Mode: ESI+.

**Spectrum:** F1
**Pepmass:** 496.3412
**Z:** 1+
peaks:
81.0699 / 62 "C6H9+"
83.0854 / 36 "C6H11+"
95.0854 / 154 "C7H11+"
107.0853 / 34 "C8H11+"
109.1010 / 100 "C8H13+"
121.1009 / 41
123.1165 / 54
133.1007 / 35
135.1166 / 44
149.1324 / 38 "C11H17+"
152.0704 / 305 "C8H10NO2+"
166.0860 / 735 "C9H12NO2+"
177.1635 / 53 "C13H21+"
178.0860 / 249 "C10H12NO2+"
180.1016 / 281 "C10H14NO2+"
192.1015 / 227 "C11H14NO2+"
204.1017 / 45 "C12H14NO2+"
205.1946 / 99 "C15H25+"
206.1173 / 47 "C12H16NO2+"
216.1016 / 176 "C13H14NO2+"
218.1172 / 115 "C13H16NO2+"
220.1328 / 50 "C13H18NO2+"
230.1171 / 38 "C14H16NO2+"
232.1330 / 88 "C14H18NO2+"
234.1124 / 63 "C13H16NO3+"
244.1330 / 90 "C15H18NO2+"
258.1483 / 39 "C16H20NO2+"
260.1645 / 41 "C16H22NO2+"
284.1640 / 233 "C18H22NO2+"
286.1798 / 55 "C18H24NO2+"
298.1795 / 144 "C19H24NO2+"
436.3204 / 852 "C29H42NO2+"
496.3414 / 1000 "C31H46NO4+ precursor"
Interpretation: Ion formula C31H46NO4+; adduct and structure open. Eluted at 349 s.

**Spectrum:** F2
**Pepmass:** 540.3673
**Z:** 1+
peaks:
81.0699 / 97 "C6H9+"
83.0856 / 63 "C6H11+"
95.0854 / 203 "C7H11+"
107.0853 / 58 "C8H11+"
109.1010 / 130 "C8H13+"
121.1010 / 72
123.1166 / 77
135.1168 / 55
149.1325 / 94 "C11H17+"
152.0705 / 225 "C8H10NO2+"
163.1480 / 67 "C12H19+"
166.0861 / 269 "C9H12NO2+"
177.1635 / 68 "C13H21+"
178.0861 / 189 "C10H12NO2+"
180.1017 / 241 "C10H14NO2+"
192.1017 / 222 "C11H14NO2+"
196.0966 / 121 "C10H14NO3+"
205.1949 / 126 "C15H25+"
210.1121 / 388 "C11H16NO3+"
216.1017 / 191 "C13H14NO2+"
218.1172 / 103 "C13H16NO2+"
222.1123 / 134 "C12H16NO3+"
224.1278 / 115 "C12H18NO3+"
236.1278 / 212 "C13H18NO3+"
260.1281 / 166 "C15H18NO3+"
262.1434 / 143 "C15H20NO3+"
276.1590 / 64 "C16H22NO3+"
278.1388 / 51 "C15H20NO4+"
284.1642 / 91 "C18H22NO2+"
288.1591 / 62 "C17H22NO3+"
298.1795 / 49 "C19H24NO2+"
328.1907 / 121 "C20H26NO3+"
342.2045 / 69
436.3207 / 272 "C29H42NO2+"
480.3467 / 937 "C31H46NO3+"
540.3677 / 1000 "C33H50NO5+ precursor"
Interpretation: Ion formula C33H50NO5+; adduct and structure open. Eluted at 348 s.

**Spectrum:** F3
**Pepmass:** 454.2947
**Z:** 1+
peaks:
83.0492 / 142 "C5H7O+"
91.0542 / 235 "C7H7+"
93.0698 / 253 "C7H9+"
95.0854 / 288 "C7H11+"
96.0807 / 662 "C6H10N+"
105.0698 / 341 "C8H9+"
107.0854 / 170 "C8H11+"
109.1012 / 174 "C8H13+"
112.1119 / 146 "C7H14N+"
117.0695 / 146 "C9H9+"
119.0854 / 1000 "C9H11+"
126.0218 / 487
131.0854 / 226 "C10H11+"
137.0959 / 476 "C9H13O+"
138.0911 / 566 "C8H12NO+"
143.0853 / 283 "C11H11+"
145.1009 / 154 "C11H13+"
147.0800 / 141 "C10H11O+"
152.0705 / 153 "C8H10NO2+"
157.1010 / 292 "C12H13+"
159.1166 / 375 "C12H15+"
164.1068 / 220 "C10H14NO+"
165.0908 / 156 "C10H13O2+"
171.1166 / 992 "C13H15+"
178.0860 / 173 "C10H12NO2+"
180.1019 / 160 "C10H14NO2+"
183.1011 / 170 "C10H15O3+"
185.1321 / 141 "C14H17+"
197.1322 / 514 "C15H17+"
213.1634 / 479 "C16H21+"
234.1118 / 153 "C13H16NO3+"
235.1479 / 146 "C18H19+"
308.1155 / 267
377.2470 / 217 "C26H33O2+"
395.2573 / 154 "C26H35O3+"
436.2835 / 139 "C28H38NO3+"
Interpretation: Ion formula C28H40NO4+; adduct and structure open. Eluted at 357 s.

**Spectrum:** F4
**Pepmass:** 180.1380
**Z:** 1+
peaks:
55.0546 / 142 "C4H7+"
81.0699 / 51 "C6H9+"
83.0855 / 281 "C6H11+"
96.0442 / 143 "C5H6NO+"
98.0599 / 111 "C5H8NO+"
109.1010 / 46 "C8H13+"
110.0599 / 642 "C6H8NO+"
123.1165 / 78
124.0755 / 76 "C7H10NO+"
138.0911 / 42 "C8H12NO+"
180.1380 / 1000 "C11H18NO+ precursor"
Interpretation: Level 3: related to *NCCCCC with * = one 10:3 acyl chain, with -C4H8 (-56.0626 Da). Likely C11H17NO, observed as [M+H]+. Probably C4H8 fewer (shorter chain); the site is not known. Eluted at 353 s.

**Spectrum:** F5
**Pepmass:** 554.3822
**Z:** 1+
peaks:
55.0547 / 45 "C4H7+"
69.0701 / 36 "C5H9+"
81.0699 / 85 "C6H9+"
83.0856 / 50 "C6H11+"
95.0855 / 177 "C7H11+"
107.0853 / 51 "C8H11+"
109.1010 / 122 "C8H13+"
121.1011 / 79
123.1163 / 76
135.1164 / 75
140.0703 / 51 "C7H10NO2+"
147.1167 / 36 "C11H15+"
149.1322 / 64 "C11H17+"
152.0704 / 284 "C8H10NO2+"
163.1477 / 36 "C12H19+"
166.0861 / 470 "C9H12NO2+"
178.0860 / 709 "C10H12NO2+"
180.1017 / 879 "C10H14NO2+"
192.1015 / 292 "C11H14NO2+"
204.1013 / 38 "C12H14NO2+"
205.1949 / 191 "C15H25+"
206.1171 / 93 "C12H16NO2+"
216.1019 / 72 "C13H14NO2+"
218.1174 / 158 "C13H16NO2+"
220.1324 / 39 "C13H18NO2+"
230.1173 / 47 "C14H16NO2+"
232.1329 / 100 "C14H18NO2+"
234.1122 / 60 "C13H16NO3+"
244.1329 / 122 "C15H18NO2+"
284.1640 / 145 "C18H22NO2+"
286.1797 / 47 "C18H24NO2+"
298.1801 / 85 "C19H24NO2+"
436.3207 / 428 "C29H42NO2+"
454.3313 / 120 "C29H44NO3+"
554.3833 / 1000 "C34H52NO5+ precursor"
Interpretation: Ion formula C34H52NO5+; adduct and structure open. Eluted at 359 s.

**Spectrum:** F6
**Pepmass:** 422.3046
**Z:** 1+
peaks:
69.0701 / 52 "C5H9+"
81.0699 / 79 "C6H9+"
95.0854 / 123 "C7H11+"
105.0697 / 75 "C8H9+"
107.0853 / 66 "C8H11+"
109.1010 / 112 "C8H13+"
119.0853 / 124 "C9H11+"
121.1009 / 71
123.1166 / 50
131.0853 / 42 "C10H11+"
133.1009 / 168
135.1165 / 65
140.0703 / 72
145.1009 / 140 "C11H13+"
147.1165 / 389 "C11H15+"
149.1323 / 113 "C11H17+"
152.0704 / 201
159.1167 / 166 "C12H15+"
161.1322 / 162 "C12H17+"
163.1478 / 45 "C12H19+"
166.0860 / 458 "C9H12NO2+"
173.1323 / 111 "C13H17+"
175.1479 / 108 "C13H19+"
187.1478 / 100 "C14H19+"
192.1015 / 282
201.1635 / 98 "C15H21+"
215.1790 / 44 "C16H23+"
229.1948 / 41
243.2104 / 63
244.1327 / 72
257.2260 / 1000 "C19H29+"
283.2416 / 174
298.1795 / 53
422.3048 / 511 "C28H40NO2+ precursor"
Interpretation: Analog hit: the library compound | CC(C=CC1=C(C)CCCC1(C)C)=CC=CC(C)=CCNC(Cc1ccccc1)C(=O)O | [M+H]+ | delta -12.0000 | -C. Formula C28H39NO2, [M+H]+. The formula is firmer than the structure. Eluted at 353 s.

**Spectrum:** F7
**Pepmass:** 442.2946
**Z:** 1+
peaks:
67.0545 / 48 "C5H7+"
69.0701 / 54 "C5H9+"
79.0543 / 68 "C6H7+"
81.0699 / 113 "C6H9+"
91.0539 / 44 "C7H7+"
93.0698 / 169 "C7H9+"
95.0854 / 131 "C7H11+"
97.0647 / 42 "C6H9O+"
105.0698 / 85 "C8H9+"
107.0853 / 125 "C8H11+"
109.1010 / 73 "C8H13+"
111.0801 / 42 "C7H11O+"
119.0853 / 84 "C9H11+"
121.1010 / 92
123.1167 / 59
133.1010 / 157
134.0962 / 1000 "C9H12N+"
135.1164 / 84
147.1166 / 51 "C11H15+"
151.1117 / 48 "C10H15O+"
180.1016 / 631 "C10H14NO2+"
424.2841 / 216 "C27H38NO3+"
442.2903 / 40 "C27H40NO4+ precursor"
Interpretation: Ion formula C27H40NO4+; adduct and structure open. Eluted at 353 s.

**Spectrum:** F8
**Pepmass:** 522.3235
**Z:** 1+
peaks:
81.0700 / 98 "C6H9+"
83.0856 / 86 "C6H11+"
95.0854 / 231 "C7H11+"
107.0853 / 70 "C8H11+"
109.1011 / 161 "C8H13+"
121.1009 / 68
123.1169 / 79
126.0219 / 46 "C2H8NO3S+"
135.1169 / 79
137.1322 / 61 "C10H17+"
149.1323 / 70 "C11H17+"
205.1951 / 65 "C15H25+"
218.0484 / 143 "C8H12NO4S+"
244.0637 / 211 "C10H14NO4S+"
246.0787 / 55 "C10H16NO4S+"
258.0795 / 86 "C11H16NO4S+"
272.0954 / 69 "C12H18NO4S+"
284.0955 / 130 "C13H18NO4S+"
286.1107 / 235 "C13H20NO4S+"
298.1097 / 97 "C14H20NO4S+"
300.1258 / 47 "C14H22NO4S+"
310.1102 / 66 "C15H20NO4S+"
312.1266 / 55 "C15H22NO4S+"
324.1254 / 55 "C16H22NO4S+"
326.1426 / 71 "C16H24NO4S+"
338.1421 / 59 "C17H24NO4S+"
340.1575 / 102 "C17H26NO4S+"
352.1571 / 150 "C18H26NO4S+"
354.1729 / 193 "C18H28NO4S+"
366.1730 / 246 "C19H28NO4S+"
368.1899 / 50 "C19H30NO4S+"
380.1888 / 123 "C20H30NO4S+"
408.2201 / 53 "C22H34NO4S+"
422.2335 / 49
504.3135 / 1000 "C29H46NO4S+"
522.3223 / 280 "C29H48NO5S+ precursor"
Interpretation: Precursor ion composition C29H48NO5S+; no structure assigned. Eluted at 355 s.

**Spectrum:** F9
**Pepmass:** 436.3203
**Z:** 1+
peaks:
69.0702 / 71 "C5H9+"
81.0700 / 100 "C6H9+"
93.0698 / 62 "C7H9+"
95.0854 / 186 "C7H11+"
105.0697 / 105 "C8H9+"
107.0852 / 80 "C8H11+"
109.1011 / 146 "C8H13+"
119.0853 / 151 "C9H11+"
121.1011 / 95
123.1166 / 94
131.0853 / 64 "C10H11+"
133.1009 / 195
135.1165 / 76
140.0704 / 79 "C7H10NO2+"
145.1009 / 168 "C11H13+"
147.1166 / 440 "C11H15+"
149.1321 / 74 "C11H17+"
152.0704 / 267 "C8H10NO2+"
159.1167 / 195 "C12H15+"
161.1323 / 193 "C12H17+"
163.1480 / 98 "C12H19+"
166.0861 / 535 "C9H12NO2+"
173.1320 / 117 "C13H17+"
175.1479 / 111 "C13H19+"
187.1477 / 121 "C14H19+"
189.1635 / 92 "C14H21+"
192.1016 / 287 "C11H14NO2+"
201.1634 / 123 "C15H21+"
215.1793 / 78 "C16H23+"
216.1014 / 84 "C13H14NO2+"
244.1328 / 99 "C15H18NO2+"
257.2261 / 69 "C19H29+"
271.2416 / 868 "C20H31+"
297.2572 / 211 "C22H33+"
298.1799 / 116 "C19H24NO2+"
436.3207 / 1000 "C29H42NO2+ precursor"
Interpretation: Ion formula probably C29H42NO2+. May be an in-source fragment. Eluted at 358 s.

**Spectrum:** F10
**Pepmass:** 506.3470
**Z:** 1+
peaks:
69.0701 / 53 "C5H9+"
81.0699 / 123 "C6H9+"
83.0856 / 101 "C6H11+"
86.0964 / 63 "C5H12N+"
95.0854 / 306 "C7H11+"
97.1010 / 44 "C7H13+"
104.1068 / 215 "C5H14NO+"
107.0854 / 55 "C8H11+"
109.1010 / 203 "C8H13+"
119.0854 / 79 "C9H11+"
121.1010 / 81
123.1167 / 103
133.1010 / 57
135.1165 / 71
137.1323 / 85 "C10H17+"
142.0497 / 72 "C6H8NO3+"
147.1164 / 47 "C11H15+"
149.1323 / 62 "C11H17+"
151.1479 / 96 "C11H19+"
162.0912 / 324 "C10H12NO+"
163.1479 / 62 "C12H19+"
164.1070 / 45 "C10H14NO+"
176.1069 / 80 "C11H14NO+"
177.1634 / 71 "C13H21+"
184.0731 / 329 "C9H12O4+•"
190.0859 / 46 "C11H12NO2+"
205.1948 / 151 "C15H25+"
230.1533 / 44 "C15H20NO+"
232.1691 / 64 "C15H22NO+"
244.1694 / 60 "C16H22NO+"
382.3101 / 223 "C26H40NO+"
392.2945 / 53 "C27H38NO+"
410.3048 / 179 "C27H40NO2+"
428.3154 / 403 "C27H42NO3+"
446.3258 / 795 "C27H44NO4+"
506.3469 / 1000 "C29H48NO6+ precursor"
Interpretation: Level 4: C29H48NO6+. Eluted at 352 s.

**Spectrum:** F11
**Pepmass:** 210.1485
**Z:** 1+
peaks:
67.0545 / 22 "C5H7+"
69.0701 / 47 "C5H9+"
70.0653 / 17 "C4H8N+"
81.0698 / 13 "C6H9+"
93.0696 / 21 "C7H9+"
95.0854 / 224 "C7H11+"
96.0442 / 91 "C5H6NO+"
98.0599 / 68 "C5H8NO+"
107.0853 / 14 "C8H11+"
109.1010 / 40 "C8H13+"
110.0599 / 172 "C6H8NO+"
121.1010 / 11
122.0600 / 51 "C7H8NO+"
124.0756 / 30 "C7H10NO+"
133.1013 / 15
135.1167 / 27
136.0757 / 28 "C8H10NO+"
150.0911 / 11 "C9H12NO+"
161.0957 / 10 "C11H13O+"
164.1432 / 20 "C11H18N+"
166.1224 / 238 "C10H16NO+"
168.0766 / 12
180.1378 / 51 "C11H18NO+"
182.1537 / 193 "C11H20NO+"
192.1380 / 176 "C12H18NO+"
210.1486 / 1000 "C12H20NO2+ precursor"
Interpretation: Ion formula C12H20NO2+; adduct and structure open. Eluted at 352 s.

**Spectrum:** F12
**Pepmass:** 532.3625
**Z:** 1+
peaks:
67.0545 / 24 "C5H7+"
79.0543 / 24 "C6H7+"
81.0698 / 72 "C6H9+"
83.0857 / 35 "C6H11+"
85.0284 / 44 "C4H5O2+"
93.0695 / 27 "C7H9+"
95.0854 / 144 "C7H11+"
102.0548 / 118 "C4H8NO2+"
105.0697 / 29 "C8H9+"
107.0854 / 87 "C8H11+"
109.1010 / 89 "C8H13+"
119.0853 / 36 "C9H11+"
121.1011 / 58
123.1166 / 40
126.0218 / 176
131.0851 / 25 "C10H11+"
135.1167 / 45
145.1009 / 28 "C11H13+"
147.1170 / 37 "C11H15+"
149.0960 / 80 "C10H13O+"
149.1327 / 36 "C11H17+"
163.1480 / 41 "C12H19+"
166.0860 / 31 "C9H12NO2+"
177.1635 / 42 "C13H21+"
205.1945 / 25 "C15H25+"
216.1013 / 29 "C13H14NO2+"
250.0741 / 75
288.0899 / 46
310.1316 / 48
398.3425 / 26 "C27H44NO+"
426.3366 / 48 "C28H44NO2+"
436.3221 / 47 "C29H42NO2+"
454.3310 / 91 "C29H44NO3+"
472.3419 / 272 "C29H46NO4+"
500.2823 / 58
532.3624 / 1000 "C31H50NO6+ precursor"
Interpretation: Ion formula C31H50NO6+; adduct and structure open. Eluted at 348 s.

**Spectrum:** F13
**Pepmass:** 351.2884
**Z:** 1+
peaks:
55.0183 / 174 "C3H3O+"
55.0547 / 319 "C4H7+"
57.0703 / 262 "C4H9+"
67.0545 / 474 "C5H7+"
69.0701 / 431 "C5H9+"
79.0543 / 248 "C6H7+"
81.0699 / 876 "C6H9+"
83.0855 / 482 "C6H11+"
91.0541 / 154 "C7H7+"
93.0698 / 626 "C7H9+"
95.0854 / 1000 "C7H11+"
97.0647 / 155 "C6H9O+"
97.1011 / 306 "C7H13+"
105.0698 / 197 "C8H9+"
107.0854 / 567 "C8H11+"
109.1011 / 603 "C8H13+"
111.0803 / 195 "C7H11O+"
113.0959 / 138
119.0854 / 259 "C9H11+"
121.1010 / 729
123.1166 / 223
125.0959 / 299 "C8H13O+"
131.0853 / 151 "C10H11+"
133.1010 / 291
135.1165 / 538
139.1116 / 161 "C9H15O+"
145.1008 / 138 "C11H13+"
147.1167 / 255 "C11H15+"
149.1324 / 367 "C11H17+"
161.1321 / 193 "C12H17+"
163.1478 / 208 "C12H19+"
173.1321 / 147 "C13H17+"
175.1479 / 157 "C13H19+"
315.2672 / 291 "C22H35O+"
333.2790 / 958 "C22H37O2+"
351.2891 / 292 "C22H39O3+ precursor"
Interpretation: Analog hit: FA 18:2;O | [M+H]+ | delta +54.0470 | +C4H6. Ion C22H39O3+, neutral C22H38O3. Treat the relationship as a lead only. Eluted at 349 s.

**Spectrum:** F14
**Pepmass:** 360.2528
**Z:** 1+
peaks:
67.0545 / 55 "C5H7+"
79.0544 / 70 "C6H7+"
81.0335 / 172 "C5H5O+"
81.0699 / 148 "C6H9+"
93.0698 / 214 "C7H9+"
95.0490 / 97 "C6H7O+"
95.0854 / 116 "C7H11+"
98.0600 / 58 "C5H8NO+"
105.0698 / 106 "C8H9+"
107.0854 / 206 "C8H11+"
109.1011 / 70 "C8H13+"
110.0599 / 872 "C6H8NO+"
112.0755 / 68 "C6H10NO+"
119.0853 / 89 "C9H11+"
121.0645 / 58 "C8H9O+"
121.1011 / 86
124.0756 / 300 "C7H10NO+"
131.0852 / 64 "C10H11+"
133.1010 / 91
135.0802 / 534 "C9H11O+"
135.1164 / 85
145.1009 / 119 "C11H13+"
149.0958 / 55 "C10H13O+"
150.0911 / 259 "C9H12NO+"
163.1112 / 64 "C11H15O+"
164.1068 / 1000 "C10H14NO+"
178.1223 / 148 "C11H16NO+"
180.1381 / 235 "C11H18NO+"
192.1379 / 153 "C12H18NO+"
206.1538 / 68 "C13H20NO+"
210.1488 / 113 "C12H20NO2+"
298.2169 / 70 "C20H28NO+"
314.2472 / 82 "C21H32NO+"
324.2318 / 103 "C22H30NO+"
342.2425 / 908 "C22H32NO2+"
360.2538 / 184 "C22H34NO3+ precursor"
Interpretation: Likely formula C22H33NO3 ([M+H]+, ion C22H34NO3+). Eluted at 344 s.

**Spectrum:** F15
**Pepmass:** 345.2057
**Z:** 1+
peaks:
67.0544 / 61 "C5H7+"
69.0701 / 67 "C5H9+"
79.0543 / 88 "C6H7+"
81.0335 / 73 "C5H5O+"
81.0699 / 131 "C6H9+"
91.0541 / 62 "C7H7+"
93.0698 / 179 "C7H9+"
95.0491 / 77 "C6H7O+"
95.0854 / 148 "C7H11+"
105.0698 / 132 "C8H9+"
107.0490 / 65 "C7H7O+"
107.0854 / 151 "C8H11+"
109.1010 / 66 "C8H13+"
117.0697 / 54 "C9H9+"
119.0854 / 140 "C9H11+"
121.0646 / 377 "C8H9O+"
121.1010 / 87
131.0853 / 105 "C10H11+"
133.1010 / 120
135.0802 / 1000 "C9H11O+"
135.1164 / 84
143.0853 / 66 "C11H11+"
145.1010 / 163 "C11H13+"
147.0802 / 85 "C10H11O+"
149.0959 / 143 "C10H13O+"
157.1008 / 61 "C12H13+"
159.1167 / 64 "C12H15+"
161.0958 / 89 "C11H13O+"
161.1322 / 58 "C12H17+"
163.1115 / 166 "C11H15O+"
199.1479 / 44 "C15H19+"
213.1634 / 61 "C16H21+"
281.1895 / 44 "C20H25O+"
309.1846 / 53 "C21H25O2+"
327.1948 / 172 "C21H27O3+"
345.2055 / 530 "C21H29O4+ precursor"
Interpretation: Ion formula C21H29O4+; adduct and structure open. Eluted at 345 s.

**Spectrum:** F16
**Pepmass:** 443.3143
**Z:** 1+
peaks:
81.0699 / 576 "C6H9+"
93.0698 / 349 "C7H9+"
95.0854 / 1000 "C7H11+"
107.0853 / 452 "C8H11+"
109.1010 / 747 "C8H13+"
111.0803 / 561 "C7H11O+"
119.0853 / 461 "C9H11+"
121.1010 / 530
123.0803 / 339 "C8H11O+"
123.1166 / 295
131.0855 / 253 "C10H11+"
133.1009 / 361
135.1166 / 477
145.1009 / 468 "C11H13+"
147.0802 / 319 "C10H11O+"
147.1166 / 366 "C11H15+"
149.1324 / 648 "C11H17+"
157.1009 / 325 "C12H13+"
159.1167 / 470 "C12H15+"
161.0961 / 478 "C11H13O+"
161.1321 / 314 "C12H17+"
163.1479 / 258 "C12H19+"
173.1323 / 313 "C13H17+"
175.1479 / 262 "C13H19+"
177.1635 / 261 "C13H21+"
187.1115 / 303 "C13H15O+"
189.1269 / 428 "C13H17O+"
201.1269 / 623 "C14H17O+"
203.1429 / 289 "C14H19O+"
213.1272 / 276 "C15H17O+"
215.1428 / 447 "C15H19O+"
339.2677 / 263 "C24H35O+"
365.2837 / 595 "C26H37O+"
383.2943 / 608 "C26H39O2+"
401.3047 / 354 "C26H41O3+"
443.3194 / 275 "C28H43O4+ precursor"
Interpretation: Ion formula C28H43O4+; adduct and structure open. Eluted at 351 s.

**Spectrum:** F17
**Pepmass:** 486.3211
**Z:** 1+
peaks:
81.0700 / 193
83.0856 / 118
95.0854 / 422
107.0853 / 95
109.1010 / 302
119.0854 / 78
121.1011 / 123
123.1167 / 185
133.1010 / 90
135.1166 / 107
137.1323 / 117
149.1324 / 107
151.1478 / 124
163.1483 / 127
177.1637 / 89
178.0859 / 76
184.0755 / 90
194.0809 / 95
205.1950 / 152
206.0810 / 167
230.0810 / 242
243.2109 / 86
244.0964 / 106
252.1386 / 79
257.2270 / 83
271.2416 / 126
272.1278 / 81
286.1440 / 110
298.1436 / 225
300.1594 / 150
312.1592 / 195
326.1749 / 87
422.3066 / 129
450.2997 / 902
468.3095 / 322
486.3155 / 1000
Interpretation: Unassigned. Eluted at 356 s.

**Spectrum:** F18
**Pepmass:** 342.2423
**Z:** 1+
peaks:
69.0701 / 81 "C5H9+"
81.0335 / 75 "C5H5O+"
81.0699 / 98 "C6H9+"
85.0284 / 150 "C4H5O2+"
93.0698 / 108 "C7H9+"
95.0854 / 183 "C7H11+"
96.0443 / 257 "C5H6NO+"
98.0600 / 67 "C5H8NO+"
105.0698 / 87 "C8H9+"
107.0854 / 127 "C8H11+"
109.1010 / 112 "C8H13+"
110.0599 / 621 "C6H8NO+"
119.0854 / 87 "C9H11+"
121.0646 / 187 "C8H9O+"
121.1009 / 100
124.0755 / 139 "C7H10NO+"
131.0854 / 105 "C10H11+"
133.1009 / 95
135.0802 / 1000 "C9H11O+"
135.1162 / 120
138.0911 / 471 "C8H12NO+"
145.1010 / 352 "C11H13+"
149.0959 / 427 "C10H13O+"
152.1068 / 139 "C9H14NO+"
159.1167 / 100 "C12H15+"
163.1115 / 475 "C11H15O+"
166.1223 / 256 "C10H16NO+"
180.1380 / 181 "C11H18NO+"
192.1379 / 156 "C12H18NO+"
194.1536 / 72 "C12H20NO+"
206.1536 / 95 "C13H20NO+"
222.1850 / 138 "C14H24NO+"
227.1795 / 88 "C17H23+"
298.2162 / 100 "C20H28NO+"
324.2319 / 222 "C22H30NO+"
342.2412 / 516 "C22H32NO2+ precursor"
Interpretation: Ion formula C22H32NO2+; adduct and structure open. Eluted at 351 s.

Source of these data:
Source given for the study: environmental samples
Mass spectrometer: Q Exactive
Method: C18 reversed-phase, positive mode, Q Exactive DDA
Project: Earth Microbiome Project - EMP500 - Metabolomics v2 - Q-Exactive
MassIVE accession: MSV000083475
